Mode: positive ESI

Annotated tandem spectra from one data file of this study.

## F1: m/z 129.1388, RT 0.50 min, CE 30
112.1124 = 999 C7H14N+; 84.0814 = 353 C5H10N+; 129.1388 = 326 C7H17N2+ (precursor); 72.0815 = 231 C4H10N+; 58.0659 = 137 C3H8N+; 105.0037 = 89;
86.9933 = 77; 68.9828 = 57; 55.9352 = 52
ID: Likely formula C7H16N2 ([M+H]+, ion C7H17N2+). Confidence 0.90.
Possible structures for C7H16N2 [M+H]+ (probability): 3-pyrrolidin-1-ylpropan-1-amine, NCCCN1CCCC1, p=0.23 | none of these, p=0.77

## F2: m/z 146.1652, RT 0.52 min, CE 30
72.0815 = 999 C4H10N+ (*CCCCN); 112.1125 = 240; 129.1388 = 83 C7H17N2+; 58.0659 = 65 C3H8N+; 84.0814 = 59; 75.0924 = 45 C3H11N2+
ID: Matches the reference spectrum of spermidine. Formula C7H19N3, ion [M+H]+, structure C(CCCN)NCCCN. Compound class: Organonitrogen compounds.

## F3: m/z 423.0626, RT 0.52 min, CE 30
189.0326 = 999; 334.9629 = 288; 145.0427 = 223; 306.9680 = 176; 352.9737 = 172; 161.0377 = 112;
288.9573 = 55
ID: Not annotated.

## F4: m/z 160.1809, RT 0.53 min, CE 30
72.0814 = 999 C4H10N+; 126.1278 = 152; 160.1807 = 92 C8H22N3+ (precursor); 113.9639 = 56
ID: Composition C8H22N3+; not identified further. Class: Organonitrogen compounds. Confidence 1.00.

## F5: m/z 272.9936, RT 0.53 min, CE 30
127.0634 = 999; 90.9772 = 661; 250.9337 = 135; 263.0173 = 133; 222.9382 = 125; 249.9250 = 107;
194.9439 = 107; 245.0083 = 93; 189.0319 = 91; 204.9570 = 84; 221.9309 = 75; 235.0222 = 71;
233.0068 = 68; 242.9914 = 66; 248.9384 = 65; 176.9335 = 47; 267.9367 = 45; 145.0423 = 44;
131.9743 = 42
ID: Unassigned.

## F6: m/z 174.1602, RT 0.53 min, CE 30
72.0815 = 999 C4H10N+; 157.1338 = 233 C8H17N2O+; 86.0608 = 174 C4H8NO+; 156.1498 = 160 C8H18N3+; 86.0971 = 148 C5H12N+; 174.1603 = 111 C8H20N3O+ (precursor);
85.0768 = 56 C4H9N2+; 140.1436 = 45
ID: Likely formula C8H19N3O ([M+H]+, ion C8H20N3O+). Class: Carboxylic acids and derivatives. Confidence 0.96.
Possible structures for C8H19N3O [M+H]+ (probability): N-[3-(4-aminobutylamino)propyl]formamide, NCCCCNCCCNC=O (in silico), p=0.09 | NCCCCN(C=O)CCCN (in silico), p=0.06 | NCCCNCCCCNC=O (in silico), p=0.03 | none of these, p=0.82

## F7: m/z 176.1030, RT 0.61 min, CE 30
159.0764 = 999 C6H11N2O3+; 113.0712 = 727 C5H9N2O+; 70.0658 = 668 C4H8N+; 115.0868 = 178 C5H11N2O+; 114.0551 = 132 C5H8NO2+; 116.0708 = 109 C5H10NO2+ (*CCCC(N)C(=O)O)
ID: Citrulline, C6H13N3O3, [M+H]+, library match (level 2). SMILES NC(=O)NCCCC(N)C(=O)O. Belongs to Carboxylic acids and derivatives.

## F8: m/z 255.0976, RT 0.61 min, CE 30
123.0554 = 999 C6H7N2O+
ID: Level 2: Nicotinamide riboside | C11H15N2O5 | [M]+ | NC(=O)c1ccc[n+](C2OC(CO)C(O)C2O)c1 Stereochemistry is not determined. Belongs to Organooxygen compounds.

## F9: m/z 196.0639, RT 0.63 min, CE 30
196.0640 = 999 C6H14NO4S+ (precursor); 100.0762 = 144 C5H10NO+; 114.0917 = 57 C6H12NO+; 55.9352 = 27; 152.0376 = 24 C4H10NO3S+; 70.0658 = 18 C4H8N+;
108.0117 = 14 C2H6NO2S+; 113.9639 = 7; 172.9897 = 7; 72.9379 = 6; 134.0273 = 6 C4H8NO2S+
ID: Tentative: MES (C6H13NO4S, [M+H]+), O=S(=O)(O)CCN1CCOCC1, or a close isomer. (Organoheterocyclic compounds / Oxazinanes)

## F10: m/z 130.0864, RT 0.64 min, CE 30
84.0814 = 999 C5H10N+; 88.9085 = 486; 130.0864 = 201 C6H12NO2+ (precursor); 84.0450 = 186 C4H6NO+; 106.9188 = 47
ID: Likely formula C6H11NO2 ([M+H]+, ion C6H12NO2+). Confidence 0.99.
Possible structures for C6H11NO2 [M+H]+ (probability): cycloleucine, NC1(C(=O)O)CCCC1, p=0.33 | none of these, p=0.67

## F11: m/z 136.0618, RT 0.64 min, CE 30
136.0618 = 999 C5H6N5+ (precursor); 119.0354 = 42 C5H3N4+; 94.0404 = 13 C4H4N3+
ID: Composition C5H6N5+; not identified further. Confidence 1.00.

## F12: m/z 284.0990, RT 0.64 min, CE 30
136.0618 = 999; 284.0988 = 155 C10H14N5O5+ (precursor); 266.0883 = 105 C10H12N5O4+; 71.0134 = 50 C3H3O2+
ID: Likely formula C10H13N5O5 ([M+H]+, ion C10H14N5O5+). Class: Purine nucleosides. Confidence 0.99.

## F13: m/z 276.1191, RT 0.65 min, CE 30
147.0764 = 999 C5H11N2O3+; 201.0870 = 411 C8H13N2O4+; 84.0449 = 248 C4H6NO+; 270.8593 = 246; 276.1184 = 176 C10H18N3O6+ (precursor); 242.8641 = 112;
130.0500 = 110 C5H8NO3+; 259.0927 = 83 C10H15N2O6+; 213.0868 = 80 C9H13N2O4+; 196.8587 = 78; 156.0656 = 65 C7H10NO3+; 226.8932 = 63;
183.0766 = 61 C8H11N2O3+; 155.0816 = 55 C7H11N2O2+; 214.8693 = 46
ID: Composition C10H18N3O6+; not identified further. Class: Carboxylic acids and derivatives. Confidence 1.00.

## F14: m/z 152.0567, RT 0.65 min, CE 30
152.0568 = 999 C5H6N5O+ (precursor); 135.0303 = 69 C5H3N4O+; 92.9009 = 45; 110.0353 = 41 C4H4N3O+; 128.0456 = 20; 133.9269 = 15;
109.0511 = 9 C4H5N4+
ID: Composition C5H6N5O+; not identified further. Class: Imidazopyrimidines. Confidence 1.00.

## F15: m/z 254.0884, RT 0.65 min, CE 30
254.0882 = 999 C9H12N5O4+ (precursor); 206.0672 = 763 C8H8N5O2+; 236.0775 = 579; 190.0722 = 276 C8H8N5O+; 194.0672 = 219 C7H8N5O2+; 218.0670 = 161 C9H8N5O2+;
193.0593 = 96 C7H7N5O2+•; 192.0517 = 94 C7H6N5O2+; 84.9603 = 86; 215.9013 = 76; 128.0193 = 67; 197.8909 = 63;
178.0724 = 63 C7H8N5O+; 243.8515 = 62; 55.9351 = 60; 177.0643 = 57; 163.0611 = 49 C7H7N4O+; 146.0298 = 45;
180.8876 = 42; 165.0644 = 40; 191.0562 = 35 C8H7N4O2+
ID: Likely formula C9H11N5O4 ([M+H]+, ion C9H12N5O4+). Class: Pteridines and derivatives. Confidence 0.97.
Possible structures for C9H11N5O4 [M+H]+ (probability): Neopterin, Nc1nc(O)c2nc(C(O)C(O)CO)cnc2n1, p=0.30 | Nc1nc2nc(C(O)C(O)CO)cnc2c(=O)[nH]1, p=0.25 | none of these, p=0.45

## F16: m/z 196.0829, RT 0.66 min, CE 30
178.0724 = 999 C7H8N5O+; 196.0829 = 877 C7H10N5O2+ (precursor); 136.0619 = 43 C5H6N5+
ID: Composition C7H10N5O2+; not identified further. Confidence 0.99.
Possible structures for C7H9N5O2 [M+H]+ (probability): 2-(6-aminopurin-9-yl)ethane-1,1-diol, Nc1ncnc2c1ncn2CC(O)O, p=0.14 | OC(O)CNc1ncnc2nc[nH]c12 (in silico), p=0.12 | 2-Amino-4-hydroxy-6-(hydroxymethyl)-7,8-dihydropteridine, Nc1nc(=O)c2c([nH]1)NCC(CO)=N2, p=0.08 | none of these, p=0.66

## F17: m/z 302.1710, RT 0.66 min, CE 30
143.1179 = 999 C7H15N2O+; 302.1709 = 824 C13H24N3O5+ (precursor); 171.1128 = 196 C8H15N2O2+; 243.0975 = 102 C10H15N2O5+; 100.0761 = 41 C5H10NO+
ID: Likely formula C13H23N3O5 ([M+H]+, ion C13H24N3O5+). Class: Carboxylic acids and derivatives. Confidence 0.94.
Possible structures for C13H23N3O5 [M+H]+ (probability): CC(NC(=O)C(N)C(C)C)C(=O)N1CC(O)CC1C(=O)O (in silico), p=0.08 | CC(N)C(=O)NC(C(=O)N1CC(O)CC1C(=O)O)C(C)C (in silico), p=0.06 | none of these, p=0.86

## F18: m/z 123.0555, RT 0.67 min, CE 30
123.0554 = 999 C6H7N2O+ (precursor); 106.0291 = 202 C6H4NO+; 80.0501 = 186 C5H6N+; 96.0448 = 65 C5H6NO+; 72.9378 = 61; 78.0344 = 54 C5H4N+;
90.9483 = 17
ID: Composition C6H7N2O+; not identified further. Confidence 1.00.

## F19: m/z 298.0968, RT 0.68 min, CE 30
136.0618 = 999 C5H6N5+ protonated adenine; 298.0966 = 83 C11H16N5O3S+ (precursor); 274.8517 = 49
ID: Level 2: 5'-methylthioadenosine | C11H15N5O3S | [M+H]+ | CSCC1OC(n2cnc3c(N)ncnc32)C(O)C1O

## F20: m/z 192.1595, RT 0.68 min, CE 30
192.1596 = 999 C9H22NO3+ (precursor); 174.1490 = 940 C9H20NO2+; 98.0970 = 377 C6H12N+; 156.1384 = 229 C9H18NO+; 116.1073 = 147 C6H14NO+; 59.0499 = 90 C3H7O+
ID: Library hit: Triisopropanolamine; C9H21NO3; [M+H]+; CC(O)CN(CC(C)O)CC(C)O. A positional isomer or stereoisomer could give the same spectrum.

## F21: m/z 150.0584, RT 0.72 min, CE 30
56.0502 = 999 C3H6N+; 104.0533 = 978 C4H10NS+; 133.0319 = 660 C5H9O2S+; 61.0114 = 417 C2H5S+; 102.0554 = 277 C4H8NO2+; 90.9038 = 197;
87.0269 = 120 C4H7S+; 150.0585 = 95 C5H12NO2S+ (precursor); 74.0607 = 85 C3H8NO+; 131.9300 = 62; 74.0244 = 57 C2H4NO2+
ID: Methionine, C5H11NO2S, [M+H]+, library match (level 2). SMILES CSCCC(N)C(=O)O. Class: Carboxylic acids and derivatives.

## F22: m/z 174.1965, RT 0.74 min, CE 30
72.0814 = 999 C4H10N+; 86.0970 = 277 C5H12N+; 157.1336 = 135; 156.1495 = 113; 86.0606 = 98; 174.1965 = 95 C9H24N3+ (precursor);
140.1434 = 89; 148.9895 = 61; 132.0809 = 55; 157.1702 = 46 C9H21N2+
ID: Likely formula C9H23N3 ([M+H]+, ion C9H24N3+). Class: Organonitrogen compounds. Confidence 0.91.
Possible structures for C9H23N3 [M+H]+ (probability): N'-(4-aminobutyl)pentane-1,5-diamine, NCCCCCNCCCCN, p=0.18 | 1-N-(4-aminobutyl)pentane-1,4-diamine, CC(N)CCCNCCCCN, p=0.07 | none of these, p=0.75
